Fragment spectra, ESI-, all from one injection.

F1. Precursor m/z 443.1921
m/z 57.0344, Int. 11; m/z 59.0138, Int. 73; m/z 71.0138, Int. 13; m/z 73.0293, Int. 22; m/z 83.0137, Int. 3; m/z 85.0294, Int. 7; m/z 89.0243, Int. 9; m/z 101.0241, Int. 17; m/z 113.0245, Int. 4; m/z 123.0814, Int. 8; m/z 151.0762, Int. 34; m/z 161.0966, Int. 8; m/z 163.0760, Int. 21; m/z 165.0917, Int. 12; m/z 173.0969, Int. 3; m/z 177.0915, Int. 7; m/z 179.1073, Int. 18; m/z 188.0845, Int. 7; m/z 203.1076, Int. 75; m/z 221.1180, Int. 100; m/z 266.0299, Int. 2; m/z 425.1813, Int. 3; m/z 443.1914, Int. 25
The ion is C21H31O10-. CE 27.5.
Assigned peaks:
- m/z 57.0344 C3H5O-
- m/z 59.0138 C2H3O2-
- m/z 71.0138 C3H3O2-
- m/z 73.0293 C3H5O2-
- m/z 85.0294 C4H5O2-
- m/z 89.0243 C3H5O3-
- m/z 101.0241 C4H5O3-
- m/z 123.0814 C8H11O-
- m/z 151.0762 C9H11O2-
- m/z 161.0966 C11H13O-
- m/z 163.0760 C10H11O2-
- m/z 165.0917 C10H13O2-
- m/z 177.0915 C11H13O2-
- m/z 179.1073 C11H15O2-
- m/z 203.1076 C13H15O2-
- m/z 221.1180 C13H17O3-
- m/z 443.1914 C21H31O10- (precursor)

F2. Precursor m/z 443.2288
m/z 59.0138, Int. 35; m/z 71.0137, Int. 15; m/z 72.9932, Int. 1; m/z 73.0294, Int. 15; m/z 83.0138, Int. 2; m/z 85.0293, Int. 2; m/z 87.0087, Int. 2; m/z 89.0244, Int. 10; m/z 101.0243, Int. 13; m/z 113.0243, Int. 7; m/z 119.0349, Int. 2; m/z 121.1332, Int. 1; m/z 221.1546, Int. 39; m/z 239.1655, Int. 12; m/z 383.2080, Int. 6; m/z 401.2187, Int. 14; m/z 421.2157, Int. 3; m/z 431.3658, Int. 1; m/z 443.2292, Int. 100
The ion is C22H35O9-. CE 27.5.
Assigned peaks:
- m/z 59.0138 C2H3O2-
- m/z 71.0137 C3H3O2-
- m/z 73.0294 C3H5O2-
- m/z 83.0138 C4H3O2-
- m/z 85.0293 C4H5O2-
- m/z 87.0087 C3H3O3-
- m/z 89.0244 C3H5O3-
- m/z 101.0243 C4H5O3-
- m/z 113.0243 C5H5O3-
- m/z 119.0349 C4H7O4-
- m/z 221.1546 C14H21O2-
- m/z 239.1655 C14H23O3-
- m/z 383.2080 C20H31O7- (C2H4O2 lost)
- m/z 401.2187 C20H33O8- (C2H2O lost)
- m/z 443.2292 C22H35O9- (precursor)

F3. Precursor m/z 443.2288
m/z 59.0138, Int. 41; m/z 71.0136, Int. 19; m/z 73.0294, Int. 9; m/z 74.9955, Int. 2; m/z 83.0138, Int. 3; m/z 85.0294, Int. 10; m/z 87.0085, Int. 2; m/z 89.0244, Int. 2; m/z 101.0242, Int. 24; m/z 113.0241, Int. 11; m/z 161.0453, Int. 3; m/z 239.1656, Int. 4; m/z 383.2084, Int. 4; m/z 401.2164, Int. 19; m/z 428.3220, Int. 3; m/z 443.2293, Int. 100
Ion C22H35O9-, likely [M-H]- of C22H36O9; structure open. CE 27.5.
Assigned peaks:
- m/z 59.0138 C2H3O2-
- m/z 71.0136 C3H3O2-
- m/z 73.0294 C3H5O2-
- m/z 83.0138 C4H3O2-
- m/z 85.0294 C4H5O2-
- m/z 87.0085 C3H3O3-
- m/z 89.0244 C3H5O3-
- m/z 101.0242 C4H5O3-
- m/z 113.0241 C5H5O3-
- m/z 161.0453 C6H9O5-
- m/z 239.1656 C14H23O3-
- m/z 383.2084 C20H31O7- (C2H4O2 lost)
- m/z 443.2293 C22H35O9- (precursor)

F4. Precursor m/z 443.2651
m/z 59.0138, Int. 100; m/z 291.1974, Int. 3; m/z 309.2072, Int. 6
The ion is C23H39O8-. CE 27.5.
Assigned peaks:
- m/z 59.0138 C2H3O2-
- m/z 309.2072 C18H29O4-

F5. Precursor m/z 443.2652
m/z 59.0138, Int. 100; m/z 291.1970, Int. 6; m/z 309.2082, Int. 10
The ion is C23H39O8-. CE 27.5.
Assigned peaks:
- m/z 59.0138 C2H3O2-
- m/z 291.1970 C18H27O3-
- m/z 309.2082 C18H29O4-

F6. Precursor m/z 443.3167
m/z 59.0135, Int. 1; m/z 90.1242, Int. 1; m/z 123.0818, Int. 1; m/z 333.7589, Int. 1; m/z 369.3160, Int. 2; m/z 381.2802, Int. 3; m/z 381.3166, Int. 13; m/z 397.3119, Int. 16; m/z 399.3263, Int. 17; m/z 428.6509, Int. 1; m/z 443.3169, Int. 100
The ion is C28H43O4-. Class: Steroids and steroid derivatives. CE 27.5.
Assigned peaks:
- m/z 59.0135 C2H3O2-
- m/z 123.0818 C8H11O-
- m/z 369.3160 C26H41O- (C2H2O3 lost)
- m/z 381.2802 C26H37O2- (C2H6O2 lost)
- m/z 381.3166 C27H41O- (CH2O3 lost)
- m/z 397.3119 C27H41O2- (CH2O2 lost)
- m/z 399.3263 C27H43O2- (CO2 lost)
- m/z 443.3169 C28H43O4- (precursor)

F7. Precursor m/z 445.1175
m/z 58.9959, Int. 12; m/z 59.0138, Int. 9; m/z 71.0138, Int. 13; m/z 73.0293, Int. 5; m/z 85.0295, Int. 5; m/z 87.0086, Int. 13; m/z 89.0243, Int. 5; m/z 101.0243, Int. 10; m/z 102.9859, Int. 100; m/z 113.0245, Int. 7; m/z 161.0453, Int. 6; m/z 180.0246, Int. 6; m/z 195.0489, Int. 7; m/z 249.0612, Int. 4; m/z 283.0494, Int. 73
Ion C19H25O10S-, likely [M-H]- of C19H26O10S; structure open. CE 27.5.
Assigned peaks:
- m/z 58.9959 C2H3S-
- m/z 59.0138 C2H3O2-
- m/z 71.0138 C3H3O2-
- m/z 73.0293 C3H5O2-
- m/z 85.0295 C4H5O2-
- m/z 87.0086 C3H3O3-
- m/z 89.0243 C3H5O3-
- m/z 101.0243 C4H5O3-
- m/z 102.9859 C3H3O2S-
- m/z 113.0245 C5H5O3-
- m/z 161.0453 C6H9O5-
- m/z 195.0489 C10H11O2S-
- m/z 283.0494 C9H15O8S-

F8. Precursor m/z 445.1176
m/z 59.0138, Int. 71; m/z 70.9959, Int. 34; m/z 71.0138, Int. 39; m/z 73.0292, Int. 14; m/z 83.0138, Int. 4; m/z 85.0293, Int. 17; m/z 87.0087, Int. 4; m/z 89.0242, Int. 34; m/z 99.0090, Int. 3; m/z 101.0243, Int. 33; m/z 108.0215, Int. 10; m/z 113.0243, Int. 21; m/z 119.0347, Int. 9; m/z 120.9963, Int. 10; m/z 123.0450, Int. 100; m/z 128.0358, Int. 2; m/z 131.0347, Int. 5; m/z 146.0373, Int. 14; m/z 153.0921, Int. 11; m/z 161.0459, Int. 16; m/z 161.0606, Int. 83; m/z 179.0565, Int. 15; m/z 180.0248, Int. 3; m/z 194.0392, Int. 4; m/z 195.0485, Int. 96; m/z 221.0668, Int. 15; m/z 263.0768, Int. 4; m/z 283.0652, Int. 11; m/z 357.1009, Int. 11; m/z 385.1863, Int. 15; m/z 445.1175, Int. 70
C19H25O10S- fits the precursor and fragments; [M-H]- of C19H26O10S. Structure not assigned. CE 27.5.
Assigned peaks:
- m/z 59.0138 C2H3O2-
- m/z 70.9959 C3H3S-
- m/z 71.0138 C3H3O2-
- m/z 73.0292 C3H5O2-
- m/z 85.0293 C4H5O2-
- m/z 87.0087 C3H3O3-
- m/z 89.0242 C3H5O3-
- m/z 101.0243 C4H5O3-
- m/z 113.0243 C5H5O3-
- m/z 119.0347 C4H7O4-
- m/z 120.9963 C3H5O3S-
- m/z 123.0450 C7H7O2-
- m/z 131.0347 C5H7O4-
- m/z 146.0373 C9H6O2-•
- m/z 153.0921 C9H13O2-
- m/z 161.0459 C6H9O5-
- m/z 161.0606 C10H9O2-
- m/z 179.0565 C6H11O6-
- m/z 195.0485 C10H11O2S-
- m/z 221.0668 C8H13O7-
- m/z 283.0652 C13H15O5S-
- m/z 357.1009 C16H21O7S- (C3H4O3 lost)
- m/z 445.1175 C19H25O10S- (precursor)

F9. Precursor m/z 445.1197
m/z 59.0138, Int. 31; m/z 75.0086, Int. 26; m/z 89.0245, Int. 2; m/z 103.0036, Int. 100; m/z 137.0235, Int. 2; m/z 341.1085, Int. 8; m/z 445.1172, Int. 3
Formula only (level 4): ion C15H25O15-; adduct uncertain. CE 27.5.
Assigned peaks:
- m/z 59.0138 C2H3O2-
- m/z 75.0086 C2H3O3-
- m/z 103.0036 C3H3O4-
- m/z 341.1085 C12H21O11-
- m/z 445.1172 C15H25O15- (precursor)

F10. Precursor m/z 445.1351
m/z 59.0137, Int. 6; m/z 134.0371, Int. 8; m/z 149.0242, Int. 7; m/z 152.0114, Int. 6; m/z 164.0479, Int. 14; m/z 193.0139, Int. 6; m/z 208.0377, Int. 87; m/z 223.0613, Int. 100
Ion C19H25O12-, likely [M+CH3COO]- of C17H22O10; structure open. CE 27.5.
Structure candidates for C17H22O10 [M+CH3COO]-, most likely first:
- Sinapic acid O-glucoside, COc1cc(C=CC(=O)O)cc(OC)c1OC1OC(CO)C(O)C(O)C1O 13%
- not listed 87%
Assigned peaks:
- m/z 59.0137 C2H3O2-
- m/z 149.0242 C8H5O3-
- m/z 164.0479 C9H8O3-•
- m/z 193.0139 C9H5O5-
- m/z 208.0377 C10H8O5-•
- m/z 223.0613 C11H11O5-

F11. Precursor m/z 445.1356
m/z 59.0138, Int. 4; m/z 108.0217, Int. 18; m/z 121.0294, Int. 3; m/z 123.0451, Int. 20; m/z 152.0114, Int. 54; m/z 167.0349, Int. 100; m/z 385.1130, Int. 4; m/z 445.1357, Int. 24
Ion C19H25O12-, likely [M-H]- of C19H26O12; structure open. Class: Tannins. CE 27.5.
Assigned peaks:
- m/z 108.0217 C6H4O2-•
- m/z 123.0451 C7H7O2-
- m/z 152.0114 C7H4O4-•
- m/z 167.0349 C8H7O4-
- m/z 445.1357 C19H25O12- (precursor)

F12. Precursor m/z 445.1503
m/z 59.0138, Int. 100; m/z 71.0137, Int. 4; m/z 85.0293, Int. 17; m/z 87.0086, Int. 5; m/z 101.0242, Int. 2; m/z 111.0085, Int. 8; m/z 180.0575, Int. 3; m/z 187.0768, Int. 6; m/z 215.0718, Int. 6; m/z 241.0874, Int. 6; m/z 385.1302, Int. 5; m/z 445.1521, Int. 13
Best ion formula, uncertain: C23H25O9-. CE 27.5.
Assigned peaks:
- m/z 59.0138 C2H3O2-
- m/z 85.0293 C4H5O2-
- m/z 87.0086 C3H3O3-
- m/z 111.0085 C5H3O3-
- m/z 187.0768 C12H11O2-
- m/z 215.0718 C13H11O3-
- m/z 241.0874 C15H13O3-
- m/z 385.1302 C21H21O7- (C2H4O2 lost)
- m/z 445.1521 C23H25O9- (precursor)

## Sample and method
Source given for the study: Selaginella moellendorffii
Acquired on: Q Exactive
Study: Reference metabolome of Selaginella moellendorffii, several tissues, redundant spectra removed
